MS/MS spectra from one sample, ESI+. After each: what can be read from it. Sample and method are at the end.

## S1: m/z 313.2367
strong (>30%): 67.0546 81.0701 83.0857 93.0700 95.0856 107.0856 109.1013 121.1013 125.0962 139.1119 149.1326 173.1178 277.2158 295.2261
Ion formula C18H33O4+; adduct and structure open. RT 3.0 min.
Peaks:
  67.0546 C5H7+
  81.0701 C6H9+
  83.0857 C6H11+
  93.0700 C7H9+
  95.0856 C7H11+
  107.0856 C8H11+
  109.1013 C8H13+
  121.1013 C9H13+
  125.0962 C8H13O+
  139.1119 C9H15O+
  149.1326 C11H17+
  173.1178 C9H17O3+
  277.2158 C18H29O2+ (loss of 2 H2O)
  295.2261 C18H31O3+ (loss of H2O)

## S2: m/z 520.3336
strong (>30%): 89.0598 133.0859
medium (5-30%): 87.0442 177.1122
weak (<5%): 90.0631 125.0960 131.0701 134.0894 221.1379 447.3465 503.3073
Putatively undecaethylene glycol (C22H46O12, [M+NH4]+): OCCOCCOCCOCCOCCOCCOCCOCCOCCOCCOCCO. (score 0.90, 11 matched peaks). RT 3.0 min.
Peaks:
  87.0442 C4H7O2+
  89.0598 C4H9O2+ (*CCOCCO)
  131.0701 C6H11O3+
  177.1122 C8H17O4+ (*CCOCCOCCOCCO)
  221.1379 C10H21O5+ (*CCOCCOCCOCCOCCO)
  503.3073 C22H47O12+ (loss of NH3)

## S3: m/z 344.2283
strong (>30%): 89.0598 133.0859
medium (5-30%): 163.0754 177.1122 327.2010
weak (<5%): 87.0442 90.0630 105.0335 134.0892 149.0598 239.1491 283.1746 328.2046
[M+NH4]+ of C14H30O8: heptaethylene glycol, OCCOCCOCCOCCOCCOCCOCCO. RT 3.0 min.
Structure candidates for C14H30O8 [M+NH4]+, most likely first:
  heptaethylene glycol, OCCOCCOCCOCCOCCOCCOCCO 96%
  none of these 4%
Peaks:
  89.0598 C4H9O2+ (*CCOCCO)
  163.0754 C10H11O2+
  177.1122 C8H17O4+ (*CCOCCOCCOCCO)
  327.2010 C14H31O8+ (loss of NH3)

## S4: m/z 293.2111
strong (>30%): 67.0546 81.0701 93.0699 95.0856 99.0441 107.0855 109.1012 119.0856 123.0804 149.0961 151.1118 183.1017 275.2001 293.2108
Ion formula C18H29O3+; adduct and structure open. RT 3.0 min.
Peaks:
  67.0546 C5H7+
  81.0701 C6H9+
  93.0699 C7H9+
  95.0856 C7H11+
  99.0441 C5H7O2+
  107.0855 C8H11+
  109.1012 C8H13+
  119.0856 C9H11+
  123.0804 C8H11O+
  149.0961 C10H13O+
  151.1118 C10H15O+
  183.1017 C10H15O3+
  275.2001 C18H27O2+ (loss of H2O)
  293.2108 precursor

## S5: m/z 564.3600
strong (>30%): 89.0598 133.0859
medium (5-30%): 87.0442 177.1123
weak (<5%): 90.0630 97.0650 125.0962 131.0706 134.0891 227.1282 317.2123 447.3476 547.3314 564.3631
[M+NH4]+ of C24H50O13. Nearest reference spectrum dodecaethylene glycol, OCCOCCOCCOCCOCCOCCOCCOCCOCCOCCOCCOCCO; the fit is partial, so an isomer is as likely. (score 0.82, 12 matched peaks). RT 3.1 min.
Peaks:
  87.0442 C4H7O2+
  89.0598 C4H9O2+
  131.0706 C6H11O3+
  177.1123 C8H17O4+
  547.3314 C24H51O13+ (loss of NH3)
  564.3631 precursor

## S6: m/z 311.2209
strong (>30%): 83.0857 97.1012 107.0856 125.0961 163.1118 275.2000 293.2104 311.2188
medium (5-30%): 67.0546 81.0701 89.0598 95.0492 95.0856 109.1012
Ion formula C18H31O4+; adduct and structure open. RT 3.1 min.
Peaks:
  67.0546 C5H7+
  81.0701 C6H9+
  83.0857 C6H11+
  95.0492 C6H7O+
  95.0856 C7H11+
  97.1012 C7H13+
  107.0856 C8H11+
  109.1012 C8H13+
  125.0961 C8H13O+
  163.1118 C11H15O+
  275.2000 C18H27O2+ (loss of 2 H2O)
  293.2104 C18H29O3+ (loss of H2O)
  311.2188 precursor

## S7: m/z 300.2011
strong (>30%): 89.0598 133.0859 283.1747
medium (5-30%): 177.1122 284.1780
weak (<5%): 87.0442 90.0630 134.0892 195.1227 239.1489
[M+NH4]+ of C12H26O7: Hexaethylene glycol, OCCOCCOCCOCCOCCOCCO. RT 3.1 min.
Structure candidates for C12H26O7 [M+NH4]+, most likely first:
  Hexaethylene glycol, OCCOCCOCCOCCOCCOCCO 94%
  none of these 6%
Peaks:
  89.0598 C4H9O2+ (*CCOCCO)
  283.1747 C12H27O7+ (loss of NH3)

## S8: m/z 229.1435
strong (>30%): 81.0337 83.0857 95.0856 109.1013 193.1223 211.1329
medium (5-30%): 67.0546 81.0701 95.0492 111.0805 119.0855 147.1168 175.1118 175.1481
Ion formula C12H21O4+; adduct and structure open. RT 3.2 min.
Peaks:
  67.0546 C5H7+
  81.0337 C5H5O+
  81.0701 C6H9+
  83.0857 C6H11+
  95.0492 C6H7O+
  95.0856 C7H11+
  109.1013 C8H13+
  111.0805 C7H11O+
  119.0855 C9H11+
  147.1168 C11H15+ (loss of CH6O4)
  175.1118 C12H15O+ (loss of 3 H2O)
  193.1223 C12H17O2+ (loss of 2 H2O)
  211.1329 C12H19O3+ (loss of H2O)

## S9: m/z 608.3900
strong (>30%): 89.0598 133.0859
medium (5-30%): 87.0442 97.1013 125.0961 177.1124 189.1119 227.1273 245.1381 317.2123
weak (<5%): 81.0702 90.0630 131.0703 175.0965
[M+NH4]+ of C26H54O14: HO-PEG13-OH, OCCOCCOCCOCCOCCOCCOCCOCCOCCOCCOCCOCCOCCO. RT 3.2 min.
Structure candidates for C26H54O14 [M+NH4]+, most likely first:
  HO-PEG13-OH, OCCOCCOCCOCCOCCOCCOCCOCCOCCOCCOCCOCCOCCO 93%
  none of these 7%
Peaks:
  81.0702 C6H9+
  87.0442 C4H7O2+
  89.0598 C4H9O2+ (*CCOCCO)
  97.1013 C7H13+
  125.0961 C8H13O+
  175.0965 C8H15O4+
  177.1124 C8H17O4+ (*CCOCCOCCOCCO)
  189.1119 C9H17O4+
  227.1273 C12H19O4+
  245.1381 C12H21O5+
  317.2123 C20H29O3+

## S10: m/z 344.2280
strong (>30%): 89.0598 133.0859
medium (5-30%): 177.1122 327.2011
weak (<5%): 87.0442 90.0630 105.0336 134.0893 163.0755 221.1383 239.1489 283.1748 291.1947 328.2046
[M+NH4]+ of C14H30O8: heptaethylene glycol, OCCOCCOCCOCCOCCOCCOCCO. Likely class: Organooxygen compounds. RT 3.2 min.
Structure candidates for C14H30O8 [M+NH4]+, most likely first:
  heptaethylene glycol, OCCOCCOCCOCCOCCOCCOCCO 95%
  none of these 5%
Peaks:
  89.0598 C4H9O2+ (*CCOCCO)
  163.0755 C10H11O2+
  177.1122 C8H17O4+ (*CCOCCOCCOCCO)
  327.2011 C14H31O8+ (loss of NH3)

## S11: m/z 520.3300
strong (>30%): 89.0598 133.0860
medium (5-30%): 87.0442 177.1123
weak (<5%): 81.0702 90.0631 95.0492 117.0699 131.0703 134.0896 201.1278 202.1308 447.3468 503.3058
Formula C22H46O12, ion [M+NH4]+. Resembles undecaethylene glycol (OCCOCCOCCOCCOCCOCCOCCOCCOCCOCCOCCO) but not peak for peak; possibly an isomer. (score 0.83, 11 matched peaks). RT 3.2 min.
Peaks:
  87.0442 C4H7O2+
  89.0598 C4H9O2+
  131.0703 C6H11O3+
  177.1123 C8H17O4+
  503.3058 C22H47O12+ (loss of NH3)

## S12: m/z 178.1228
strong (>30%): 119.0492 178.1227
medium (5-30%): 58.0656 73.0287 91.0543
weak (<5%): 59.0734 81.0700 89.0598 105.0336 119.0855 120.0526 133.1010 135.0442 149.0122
Ion formula C11H16NO+; adduct and structure open. RT 3.2 min.
Structure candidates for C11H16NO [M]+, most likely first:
  (3-formylphenyl)methyl-trimethylazanium, C[N+](C)(C)Cc1cccc(C=O)c1 34%
  (2-formylphenyl)methyl-trimethylazanium, C[N+](C)(C)Cc1ccccc1C=O 27%
  trimethyl(phenacyl)azanium, C[N+](C)(C)CC(=O)c1ccccc1 16%
  (4-formylphenyl)methyl-trimethylazanium, C[N+](C)(C)Cc1ccc(C=O)cc1 4%
  none of these 19%
Peaks:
  58.0656 C3H8N+
  91.0543 C7H7+ (loss of C4H9NO)
  119.0492 C8H7O+ (loss of C3H9N)
  178.1227 precursor

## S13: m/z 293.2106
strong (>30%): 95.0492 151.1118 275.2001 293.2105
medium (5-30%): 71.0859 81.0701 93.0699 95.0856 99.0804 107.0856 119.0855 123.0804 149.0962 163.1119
Ion formula C18H29O3+; adduct and structure open. RT 3.2 min.
Peaks:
  71.0859 C5H11+
  81.0701 C6H9+
  93.0699 C7H9+
  95.0492 C6H7O+
  95.0856 C7H11+
  99.0804 C6H11O+
  107.0856 C8H11+
  119.0855 C9H11+
  123.0804 C8H11O+
  149.0962 C10H13O+
  151.1118 C10H15O+
  163.1119 C11H15O+
  275.2001 C18H27O2+ (loss of H2O)
  293.2105 precursor

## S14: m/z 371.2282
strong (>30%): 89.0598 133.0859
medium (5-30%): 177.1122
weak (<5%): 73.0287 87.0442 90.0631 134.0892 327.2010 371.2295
[M+H]+ of C16H34O9: Octaethylene glycol, OCCOCCOCCOCCOCCOCCOCCOCCO. RT 3.2 min.
Structure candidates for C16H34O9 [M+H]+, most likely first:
  Octaethylene glycol, OCCOCCOCCOCCOCCOCCOCCOCCO 91%
  none of these 9%
Peaks:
  89.0598 C4H9O2+ (*CCOCCO)
  177.1122 C8H17O4+ (*CCOCCOCCOCCO)
  327.2010 C14H31O8+ (loss of C2H4O)
  371.2295 precursor

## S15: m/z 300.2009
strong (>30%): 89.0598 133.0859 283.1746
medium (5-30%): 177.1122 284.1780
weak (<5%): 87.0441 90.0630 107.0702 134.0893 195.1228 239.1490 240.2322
[M+NH4]+ of C12H26O7: Hexaethylene glycol, OCCOCCOCCOCCOCCOCCO. RT 3.3 min.
Structure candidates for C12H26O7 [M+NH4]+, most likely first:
  Hexaethylene glycol, OCCOCCOCCOCCOCCOCCO 94%
  none of these 6%
Peaks:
  89.0598 C4H9O2+ (*CCOCCO)
  283.1746 C12H27O7+ (loss of NH3)

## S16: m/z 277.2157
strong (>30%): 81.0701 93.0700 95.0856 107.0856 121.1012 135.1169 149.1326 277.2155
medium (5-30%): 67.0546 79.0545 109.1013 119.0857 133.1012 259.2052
Ion formula C18H29O2+; adduct and structure open. RT 3.3 min.
Peaks:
  67.0546 C5H7+
  79.0545 C6H7+
  81.0701 C6H9+
  93.0700 C7H9+
  95.0856 C7H11+
  107.0856 C8H11+
  109.1013 C8H13+
  119.0857 C9H11+
  121.1012 C9H13+
  135.1169 C10H15+
  149.1326 C11H17+
  259.2052 C18H27O+ (loss of H2O)
  277.2155 precursor

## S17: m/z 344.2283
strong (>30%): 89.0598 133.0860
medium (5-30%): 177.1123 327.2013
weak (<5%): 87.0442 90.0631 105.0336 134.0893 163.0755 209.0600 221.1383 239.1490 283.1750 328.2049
[M+NH4]+ of C14H30O8: heptaethylene glycol, OCCOCCOCCOCCOCCOCCOCCO. RT 3.4 min.
Structure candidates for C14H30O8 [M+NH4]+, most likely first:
  heptaethylene glycol, OCCOCCOCCOCCOCCOCCOCCO 96%
  none of these 4%
Peaks:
  89.0598 C4H9O2+ (*CCOCCO)
  163.0755 C10H11O2+
  177.1123 C8H17O4+ (*CCOCCOCCOCCO)
  327.2013 C14H31O8+ (loss of NH3)

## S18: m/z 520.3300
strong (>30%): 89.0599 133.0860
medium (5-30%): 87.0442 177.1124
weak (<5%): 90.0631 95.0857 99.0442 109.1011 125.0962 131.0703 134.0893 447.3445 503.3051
Formula C22H46O12, ion [M+NH4]+. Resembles undecaethylene glycol (OCCOCCOCCOCCOCCOCCOCCOCCOCCOCCOCCO) but not peak for peak; possibly an isomer. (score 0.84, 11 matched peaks). RT 3.4 min.
Peaks:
  87.0442 C4H7O2+
  89.0599 C4H9O2+
  131.0703 C6H11O3+
  177.1124 C8H17O4+
  503.3051 C22H47O12+ (loss of NH3)

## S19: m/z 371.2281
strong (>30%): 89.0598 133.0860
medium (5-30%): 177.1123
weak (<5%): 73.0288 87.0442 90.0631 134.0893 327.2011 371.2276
[M+H]+ of C16H34O9: Octaethylene glycol, OCCOCCOCCOCCOCCOCCOCCOCCO. RT 3.4 min.
Structure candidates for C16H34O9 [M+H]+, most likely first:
  Octaethylene glycol, OCCOCCOCCOCCOCCOCCOCCOCCO 91%
  none of these 9%
Peaks:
  87.0442 C4H7O2+
  89.0598 C4H9O2+ (*CCOCCO)
  177.1123 C8H17O4+ (*CCOCCOCCOCCO)
  327.2011 C14H31O8+ (loss of C2H4O)
  371.2276 precursor

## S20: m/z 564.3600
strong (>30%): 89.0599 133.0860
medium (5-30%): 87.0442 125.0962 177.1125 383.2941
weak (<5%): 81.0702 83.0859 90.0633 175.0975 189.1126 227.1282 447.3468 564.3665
C24H50O13, [M+NH4]+: dodecaethylene glycol or an isomer (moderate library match). OCCOCCOCCOCCOCCOCCOCCOCCOCCOCCOCCOCCO. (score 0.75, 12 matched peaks). RT 3.5 min.
Peaks:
  87.0442 C4H7O2+
  89.0599 C4H9O2+
  175.0975 C8H15O4+
  177.1125 C8H17O4+

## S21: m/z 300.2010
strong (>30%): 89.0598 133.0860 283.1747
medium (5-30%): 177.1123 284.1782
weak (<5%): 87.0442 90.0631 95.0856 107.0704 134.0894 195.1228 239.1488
[M+NH4]+ of C12H26O7: Hexaethylene glycol, OCCOCCOCCOCCOCCOCCO. Likely class: Organooxygen compounds. RT 3.5 min.
Structure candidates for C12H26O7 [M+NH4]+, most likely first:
  Hexaethylene glycol, OCCOCCOCCOCCOCCOCCO 94%
  none of these 6%
Peaks:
  89.0598 C4H9O2+ (*CCOCCO)
  283.1747 C12H27O7+ (loss of NH3)

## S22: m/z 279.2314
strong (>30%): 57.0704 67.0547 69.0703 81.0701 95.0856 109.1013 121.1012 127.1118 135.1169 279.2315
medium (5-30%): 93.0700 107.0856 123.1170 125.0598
Ion formula C18H31O2+; adduct and structure open. RT 3.5 min.
Peaks:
  57.0704 C4H9+
  67.0547 C5H7+
  69.0703 C5H9+
  81.0701 C6H9+
  93.0700 C7H9+
  95.0856 C7H11+
  107.0856 C8H11+
  109.1013 C8H13+
  121.1012 C9H13+
  123.1170 C9H15+
  125.0598 C7H9O2+
  127.1118 C8H15O+
  135.1169 C10H15+
  279.2315 precursor

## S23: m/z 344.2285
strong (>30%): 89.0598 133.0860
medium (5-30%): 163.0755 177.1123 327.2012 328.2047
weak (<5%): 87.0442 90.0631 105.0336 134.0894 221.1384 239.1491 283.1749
[M+NH4]+ of C14H30O8: heptaethylene glycol, OCCOCCOCCOCCOCCOCCOCCO. RT 3.6 min.
Structure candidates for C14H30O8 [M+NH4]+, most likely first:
  heptaethylene glycol, OCCOCCOCCOCCOCCOCCOCCO 96%
  none of these 4%
Peaks:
  89.0598 C4H9O2+ (*CCOCCO)
  163.0755 C10H11O2+
  177.1123 C8H17O4+ (*CCOCCOCCOCCO)
  327.2012 C14H31O8+ (loss of NH3)

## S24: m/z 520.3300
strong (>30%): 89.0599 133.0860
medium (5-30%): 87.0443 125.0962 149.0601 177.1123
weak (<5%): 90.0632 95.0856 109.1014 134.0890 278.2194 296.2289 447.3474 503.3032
Level 3: C22H46O12 | [M+NH4]+ | undecaethylene glycol or isomer | OCCOCCOCCOCCOCCOCCOCCOCCOCCOCCOCCO. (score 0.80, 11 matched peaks). RT 3.6 min.
Peaks:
  87.0443 C4H7O2+
  89.0599 C4H9O2+
  177.1123 C8H17O4+

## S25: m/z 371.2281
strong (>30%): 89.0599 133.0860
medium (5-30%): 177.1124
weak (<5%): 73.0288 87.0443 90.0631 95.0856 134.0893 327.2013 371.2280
[M+H]+ of C16H34O9: Octaethylene glycol, OCCOCCOCCOCCOCCOCCOCCOCCO. RT 3.6 min.
Structure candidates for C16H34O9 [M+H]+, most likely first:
  Octaethylene glycol, OCCOCCOCCOCCOCCOCCOCCOCCO 91%
  none of these 9%
Peaks:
  89.0599 C4H9O2+ (*CCOCCO)
  177.1124 C8H17O4+ (*CCOCCOCCOCCO)
  371.2280 precursor

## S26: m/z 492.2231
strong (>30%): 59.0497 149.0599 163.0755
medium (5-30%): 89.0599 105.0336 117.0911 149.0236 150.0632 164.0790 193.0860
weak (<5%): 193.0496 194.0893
Ion C25H34NO9+, likely [M+NH4]+ of C25H30O9; structure open. RT 3.6 min.
Peaks:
  59.0497 C3H7O+
  89.0599 C4H9O2+
  105.0336 C7H5O+
  117.0911 C6H13O2+
  149.0236 C8H5O3+
  149.0599 C9H9O2+
  163.0755 C10H11O2+
  193.0860 C11H13O3+

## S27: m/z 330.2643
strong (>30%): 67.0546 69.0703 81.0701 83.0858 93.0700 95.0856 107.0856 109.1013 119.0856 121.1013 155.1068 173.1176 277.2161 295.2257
Ion C18H36NO4+, likely [M+NH4]+ of C18H32O4; structure open. RT 3.6 min.
Peaks:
  67.0546 C5H7+
  69.0703 C5H9+
  81.0701 C6H9+
  83.0858 C6H11+
  93.0700 C7H9+
  95.0856 C7H11+
  107.0856 C8H11+
  109.1013 C8H13+
  119.0856 C9H11+
  121.1013 C9H13+
  155.1068 C9H15O2+
  173.1176 C9H17O3+
  277.2161 C18H29O2+ (loss of 2 H2O + NH3)
  295.2257 C18H31O3+ (loss of H2O + NH3)

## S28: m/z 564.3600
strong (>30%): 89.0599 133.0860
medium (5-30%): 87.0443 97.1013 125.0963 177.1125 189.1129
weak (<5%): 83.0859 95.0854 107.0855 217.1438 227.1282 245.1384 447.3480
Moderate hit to dodecaethylene glycol, OCCOCCOCCOCCOCCOCCOCCOCCOCCOCCOCCOCCO; C24H50O13 as [M+NH4]+. The formula is firmer than the structure. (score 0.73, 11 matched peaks). RT 3.6 min.
Peaks:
  87.0443 C4H7O2+
  89.0599 C4H9O2+
  177.1125 C8H17O4+

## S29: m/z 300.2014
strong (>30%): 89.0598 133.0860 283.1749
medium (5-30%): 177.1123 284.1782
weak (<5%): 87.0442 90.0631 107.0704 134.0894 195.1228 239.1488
[M+NH4]+ of C12H26O7: Hexaethylene glycol, OCCOCCOCCOCCOCCOCCO. RT 3.7 min.
Structure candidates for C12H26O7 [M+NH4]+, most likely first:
  Hexaethylene glycol, OCCOCCOCCOCCOCCOCCO 94%
  none of these 6%
Peaks:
  89.0598 C4H9O2+ (*CCOCCO)
  283.1749 C12H27O7+ (loss of NH3)

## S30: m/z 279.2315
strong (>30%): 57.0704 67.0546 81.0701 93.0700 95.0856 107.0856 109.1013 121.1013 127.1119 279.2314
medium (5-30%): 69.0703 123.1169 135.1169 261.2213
Ion formula C18H31O2+; adduct and structure open. RT 3.7 min.
Peaks:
  57.0704 C4H9+
  67.0546 C5H7+
  69.0703 C5H9+
  81.0701 C6H9+
  93.0700 C7H9+
  95.0856 C7H11+
  107.0856 C8H11+
  109.1013 C8H13+
  121.1013 C9H13+
  123.1169 C9H15+
  127.1119 C8H15O+
  135.1169 C10H15+
  261.2213 C18H29O+ (loss of H2O)
  279.2314 precursor

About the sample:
Organism or sample type: Homo sapiens
Mass spectrometer: Q Exactive
Study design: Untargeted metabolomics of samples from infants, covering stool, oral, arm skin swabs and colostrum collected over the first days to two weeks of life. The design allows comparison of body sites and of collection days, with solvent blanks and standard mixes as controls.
Extract: ethanol-water (9:1)
Material: feces
Time: day 7
Method: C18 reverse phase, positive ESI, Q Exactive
Keywords: SEED, untargeted metabolomics, fecal
Repository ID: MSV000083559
